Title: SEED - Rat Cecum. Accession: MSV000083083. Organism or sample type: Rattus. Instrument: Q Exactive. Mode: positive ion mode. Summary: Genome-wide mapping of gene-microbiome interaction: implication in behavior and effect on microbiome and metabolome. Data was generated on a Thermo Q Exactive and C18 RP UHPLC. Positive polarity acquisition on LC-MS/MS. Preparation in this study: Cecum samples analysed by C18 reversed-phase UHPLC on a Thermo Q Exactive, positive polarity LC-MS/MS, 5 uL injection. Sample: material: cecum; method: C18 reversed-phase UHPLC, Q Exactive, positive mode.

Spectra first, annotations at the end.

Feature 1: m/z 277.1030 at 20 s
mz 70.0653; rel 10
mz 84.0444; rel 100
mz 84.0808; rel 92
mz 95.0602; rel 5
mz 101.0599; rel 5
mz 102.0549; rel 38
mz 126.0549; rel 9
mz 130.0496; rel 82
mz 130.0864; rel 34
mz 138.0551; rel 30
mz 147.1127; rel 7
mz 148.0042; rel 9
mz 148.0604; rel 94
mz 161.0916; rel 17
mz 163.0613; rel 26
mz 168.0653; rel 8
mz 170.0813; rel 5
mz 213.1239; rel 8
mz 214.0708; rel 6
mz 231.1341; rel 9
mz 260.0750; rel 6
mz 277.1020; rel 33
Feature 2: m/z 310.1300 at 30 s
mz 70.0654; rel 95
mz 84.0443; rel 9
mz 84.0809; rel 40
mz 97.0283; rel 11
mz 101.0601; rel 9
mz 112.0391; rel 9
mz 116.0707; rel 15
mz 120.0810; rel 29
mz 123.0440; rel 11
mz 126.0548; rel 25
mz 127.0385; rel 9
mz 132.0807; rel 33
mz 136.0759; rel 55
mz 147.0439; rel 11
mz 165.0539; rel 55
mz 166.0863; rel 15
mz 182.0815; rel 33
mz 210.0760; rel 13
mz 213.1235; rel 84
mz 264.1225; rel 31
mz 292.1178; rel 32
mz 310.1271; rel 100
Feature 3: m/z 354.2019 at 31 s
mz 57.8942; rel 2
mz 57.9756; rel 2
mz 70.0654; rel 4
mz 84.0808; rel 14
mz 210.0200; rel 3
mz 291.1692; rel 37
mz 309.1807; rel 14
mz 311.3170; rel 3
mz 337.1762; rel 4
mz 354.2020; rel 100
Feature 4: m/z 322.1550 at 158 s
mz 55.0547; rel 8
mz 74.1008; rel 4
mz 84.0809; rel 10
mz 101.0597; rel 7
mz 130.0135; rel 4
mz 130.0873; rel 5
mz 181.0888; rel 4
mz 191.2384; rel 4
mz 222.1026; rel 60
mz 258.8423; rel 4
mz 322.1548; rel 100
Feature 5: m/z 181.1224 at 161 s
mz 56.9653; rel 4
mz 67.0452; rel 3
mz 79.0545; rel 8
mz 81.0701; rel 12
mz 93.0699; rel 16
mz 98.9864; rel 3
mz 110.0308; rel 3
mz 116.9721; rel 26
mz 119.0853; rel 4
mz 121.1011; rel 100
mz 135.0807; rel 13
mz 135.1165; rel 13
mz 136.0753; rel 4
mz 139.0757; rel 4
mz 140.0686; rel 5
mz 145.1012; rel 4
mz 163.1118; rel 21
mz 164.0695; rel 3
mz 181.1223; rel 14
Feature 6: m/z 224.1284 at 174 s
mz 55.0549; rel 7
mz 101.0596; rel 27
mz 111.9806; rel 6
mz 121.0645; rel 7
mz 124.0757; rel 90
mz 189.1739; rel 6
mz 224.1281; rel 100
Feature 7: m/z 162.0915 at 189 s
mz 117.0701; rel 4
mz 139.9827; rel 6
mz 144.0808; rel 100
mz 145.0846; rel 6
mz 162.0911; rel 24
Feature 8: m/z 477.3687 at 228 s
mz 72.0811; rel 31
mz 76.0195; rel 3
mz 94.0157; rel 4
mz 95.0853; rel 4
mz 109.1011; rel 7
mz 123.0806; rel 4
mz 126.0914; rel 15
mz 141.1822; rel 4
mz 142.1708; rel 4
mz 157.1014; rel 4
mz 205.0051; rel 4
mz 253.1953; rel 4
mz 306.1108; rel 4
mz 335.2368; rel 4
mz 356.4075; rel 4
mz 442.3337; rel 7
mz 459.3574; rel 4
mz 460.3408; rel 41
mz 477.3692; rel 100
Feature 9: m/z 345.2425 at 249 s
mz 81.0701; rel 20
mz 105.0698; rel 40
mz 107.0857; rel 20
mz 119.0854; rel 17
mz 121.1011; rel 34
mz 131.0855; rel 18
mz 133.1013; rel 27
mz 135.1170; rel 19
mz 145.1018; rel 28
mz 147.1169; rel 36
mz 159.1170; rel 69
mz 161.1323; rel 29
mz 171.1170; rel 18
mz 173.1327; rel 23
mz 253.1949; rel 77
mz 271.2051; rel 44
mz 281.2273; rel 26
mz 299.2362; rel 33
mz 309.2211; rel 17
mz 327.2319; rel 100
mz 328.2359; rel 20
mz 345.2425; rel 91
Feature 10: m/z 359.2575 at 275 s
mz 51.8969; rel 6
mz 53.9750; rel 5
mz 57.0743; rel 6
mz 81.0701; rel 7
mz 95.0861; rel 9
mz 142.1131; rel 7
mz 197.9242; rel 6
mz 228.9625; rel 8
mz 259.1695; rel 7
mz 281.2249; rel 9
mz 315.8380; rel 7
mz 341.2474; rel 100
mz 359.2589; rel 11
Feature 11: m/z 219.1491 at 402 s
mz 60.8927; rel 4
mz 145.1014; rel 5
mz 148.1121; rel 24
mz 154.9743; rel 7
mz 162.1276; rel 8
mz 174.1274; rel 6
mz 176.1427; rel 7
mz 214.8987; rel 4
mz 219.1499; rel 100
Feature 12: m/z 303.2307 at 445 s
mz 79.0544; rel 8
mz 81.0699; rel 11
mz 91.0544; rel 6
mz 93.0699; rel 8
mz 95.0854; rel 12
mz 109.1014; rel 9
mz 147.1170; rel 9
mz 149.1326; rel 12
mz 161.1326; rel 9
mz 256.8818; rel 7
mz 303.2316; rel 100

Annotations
1 (277.1030): Tentative: .gamma.-Glutamyl-L-glutamic Acid (C10H16N2O7, [M+H]+), NC(CCC(=O)NC(CCC(=O)O)C(=O)O)C(=O)O, or a close isomer.
Fragment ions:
- 70.0653 C4H8N+
- 84.0444 C4H6NO+
- 84.0808 C5H10N+
- 102.0549 C4H8NO2+
- 130.0496 C5H8NO3+
- 130.0864 C6H12NO2+
- 148.0604 C5H10NO4+
- 168.0653 C8H10NO3+
- 214.0708 C9H12NO5+ loss of CH5NO2
- 277.1020 C10H17N2O7+ precursor
2 (310.1300): Composition C15H20NO6+; not identified further. Likely class: Carboxylic acids and derivatives.
Fragment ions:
- 70.0654 C4H8N+
- 84.0443 C4H6NO+
- 84.0809 C5H10N+
- 97.0283 C5H5O2+
- 101.0601 C5H9O2+
- 112.0391 C5H6NO2+
- 116.0707 C5H10NO2+
- 120.0810 C8H10N+
- 123.0440 C7H7O2+
- 126.0548 C6H8NO2+
- 127.0385 C6H7O3+
- 132.0807 C9H10N+
- 136.0759 C8H10NO+
- 147.0439 C9H7O2+
- 165.0539 C9H9O3+
- 166.0863 C9H12NO2+
- 182.0815 C9H12NO3+
- 210.0760 C10H12NO4+
- 264.1225 C14H18NO4+ loss of CH2O2
- 292.1178 C15H18NO5+ loss of H2O
- 310.1271 C15H20NO6+ precursor
3 (354.2019): Ion formula probably C17H28N3O5+.
Fragment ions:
- 70.0654 C4H8N+
- 84.0808 C5H10N+
- 291.1692 C16H23N2O3+ loss of CH5NO2
- 309.1807 C16H25N2O4+ loss of CH3NO
- 337.1762 C17H25N2O5+ loss of NH3
- 354.2020 C17H28N3O5+ precursor
4 (322.1550): Best formula C19H19N3O2 as [M+H]+; not identified further.
Fragment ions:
- 55.0547 C4H7+
- 84.0809 C5H10N+
- 101.0597 C5H9O2+
- 222.1026 C14H12N3+
- 322.1548 C19H20N3O2+ precursor
5 (181.1224): Composition C11H17O2+; not identified further.
Fragment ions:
- 79.0545 C6H7+
- 81.0701 C6H9+
- 93.0699 C7H9+ loss of C4H8O2
- 119.0853 C9H11+ loss of C2H6O2
- 121.1011 C9H13+ loss of C2H4O2
- 135.0807 C9H11O+ loss of C2H6O
- 135.1165 C10H15+ loss of CH2O2
- 145.1012 C11H13+ loss of 2 H2O
- 163.1118 C11H15O+ loss of H2O
- 181.1223 C11H17O2+ precursor
6 (224.1284): Composition C12H18NO3+; not identified further.
Fragment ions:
- 55.0549 C4H7+
- 101.0596 C5H9O2+
- 121.0645 C8H9O+
- 124.0757 C7H10NO+
- 224.1281 C12H18NO3+ precursor
7 (162.0915): Likely formula C10H11NO ([M+H]+, ion C10H12NO+).
Fragment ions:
- 144.0808 C10H10N+ loss of H2O
- 162.0911 C10H12NO+ precursor
Structure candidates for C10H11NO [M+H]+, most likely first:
- Indole-3-ethanol, OCCc1c[nH]c2ccccc12 0.32
- 2-(2H-isoindol-5-yl)ethanol, OCCc1ccc2c[nH]cc2c1 0.03
- not listed 0.65
8 (477.3687): Likely formula C28H48N2O4 ([M+H]+, ion C28H49N2O4+).
Fragment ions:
- 72.0811 C4H10N+
- 95.0853 C7H11+
- 109.1011 C8H13+
- 123.0806 C8H11O+
- 126.0914 C7H12NO+
- 157.1014 C12H13+
- 253.1953 C19H25+
- 459.3574 C28H47N2O3+ loss of H2O
- 460.3408 C28H46NO4+ loss of NH3
- 477.3692 C28H49N2O4+ precursor
Structure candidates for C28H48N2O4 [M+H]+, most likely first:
- CC(CCC(=O)NCCCCN)C1CCC2C3C(=O)C(O)C4CC(O)CCC4(C)C3CCC12C (in silico) 0.11
- CC(CCC(=O)NCCCCN)C1CCC2C3C(O)CC4CC(=O)CCC4(C)C3CC(O)C12C (in silico) 0.05
- not listed 0.84
9 (345.2425): Level 3: related to the [M+H-2H2O]+ ion of 3-alpha-7-beta-12-keto, CC(CCC(=O)O)C1CCC2C3C(O)CC4CC(O)CCC4(C)C3CC(=O)C12C, with -C2H2 (-26.0157 Da). That gives C22H33O3+. The scaffold is a hypothesis.
Fragment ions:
- 81.0701 C6H9+
- 105.0698 C8H9+
- 107.0857 C8H11+
- 119.0854 C9H11+
- 121.1011 C9H13+
- 131.0855 C10H11+
- 133.1013 C10H13+
- 135.1170 C10H15+
- 145.1018 C11H13+
- 147.1169 C11H15+
- 159.1170 C12H15+
- 161.1323 C12H17+
- 171.1170 C13H15+
- 173.1327 C13H17+
- 253.1949 C19H25+ loss of C3H8O3
- 281.2273 C21H29+ loss of CH2O2 + H2O
- 299.2362 C21H31O+ loss of CH2O2
- 309.2211 C22H29O+ loss of 2 H2O
- 327.2319 C22H31O2+ loss of H2O
- 345.2425 C22H33O3+ precursor
10 (359.2575): Composition C23H35O3+; not identified further.
Fragment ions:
- 81.0701 C6H9+
- 95.0861 C7H11+
- 259.1695 C17H23O2+
- 341.2474 C23H33O2+ loss of H2O
- 359.2589 C23H35O3+ precursor
11 (219.1491): Likely formula C13H18N2O ([M+H]+, ion C13H19N2O+).
Fragment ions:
- 145.1014 C11H13+ loss of C2H6N2O
- 148.1121 C10H14N+ loss of C3H5NO
- 162.1276 C11H16N+ loss of C2H3NO
- 174.1274 C12H16N+ loss of CH3NO
- 176.1427 C12H18N+ loss of HNCO
- 219.1499 C13H19N2O+ precursor
12 (303.2307): Composition C20H31O2+; not identified further.
Fragment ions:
- 79.0544 C6H7+
- 81.0699 C6H9+
- 91.0544 C7H7+
- 93.0699 C7H9+
- 95.0854 C7H11+
- 109.1014 C8H13+
- 147.1170 C11H15+
- 149.1326 C11H17+
- 161.1326 C12H17+
- 303.2316 C20H31O2+ precursor
